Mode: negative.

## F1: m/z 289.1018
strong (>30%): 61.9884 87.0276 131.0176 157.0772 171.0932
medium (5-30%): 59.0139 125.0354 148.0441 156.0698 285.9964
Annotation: Best ion formula, uncertain: C15H17N2O2S-. Another ion of the same compound would help confirm this. It comes off at 324 s. Energy setting: 77.
Assigned peaks: 59.0139: C2H3O2- | 87.0276: C4H7S- | 125.0354: C5H5N2O2- | 131.0176: C5H7O2S- | 148.0441: C5H10NO2S- | 156.0698: C10H8N2-• | 157.0772: C10H9N2- | 171.0932: C11H11N2-

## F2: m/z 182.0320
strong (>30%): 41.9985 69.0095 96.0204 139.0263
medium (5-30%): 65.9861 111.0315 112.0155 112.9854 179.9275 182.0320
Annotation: Composition C5H4N5O3-; not identified further. It comes off at 325 s. Energy setting: 77.
Assigned peaks: 41.9985: CNO- | 69.0095: C2HN2O- | 96.0204: C3H2N3O- (loss of C2H2N2O2) | 112.0155: C3H2N3O2- (loss of C2H2N2O) | 139.0263: C4H3N4O2- (loss of HNCO) | 182.0320: C5H4N5O3- (precursor)

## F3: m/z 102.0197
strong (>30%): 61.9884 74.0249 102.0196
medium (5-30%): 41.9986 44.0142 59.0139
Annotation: Composition C3H4NO3-; not identified further. Likely class: Carboxylic acids and derivatives. It comes off at 330 s. Energy setting: 77.
Assigned peaks: 41.9986: CNO- (loss of C2H4O2) | 44.0142: CH2NO- (loss of C2H2O2) | 59.0139: C2H3O2- (loss of HNCO) | 74.0249: C2H4NO2- (loss of CO) | 102.0196: C3H4NO3- (precursor)

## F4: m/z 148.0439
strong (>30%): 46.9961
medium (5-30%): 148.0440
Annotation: [M-H]- of C5H11NO2S: Methionine, CSCCC(N)C(=O)O. It comes off at 322 s. Energy setting: 77.
Possible structures for C5H11NO2S [M-H]- (probability): Methionine, CSCCC(N)C(=O)O: 0.90 | something else: 0.10
Assigned peaks: 46.9961: CH3S- | 148.0440: C5H10NO2S- (precursor)

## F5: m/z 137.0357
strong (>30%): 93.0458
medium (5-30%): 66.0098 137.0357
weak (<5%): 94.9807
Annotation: Composition C6H5N2O2-; not identified further. It comes off at 329 s. Energy setting: 77.
Assigned peaks: 93.0458: C5H5N2- (loss of CO2) | 137.0357: C6H5N2O2- (precursor)

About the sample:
Organism or sample type: Mus musculus
Mass spectrometer: Thermo orbitrap exploris 240
Preparation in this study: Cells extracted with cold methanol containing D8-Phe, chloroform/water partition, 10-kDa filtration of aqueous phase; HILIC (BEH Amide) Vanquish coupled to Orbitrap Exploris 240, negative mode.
Genotype: control (empty vector)
Material: differentiated brown adipocytes
Time: 2 h
Treatment: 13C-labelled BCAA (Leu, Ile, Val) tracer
Sample metadata: Cell
Project: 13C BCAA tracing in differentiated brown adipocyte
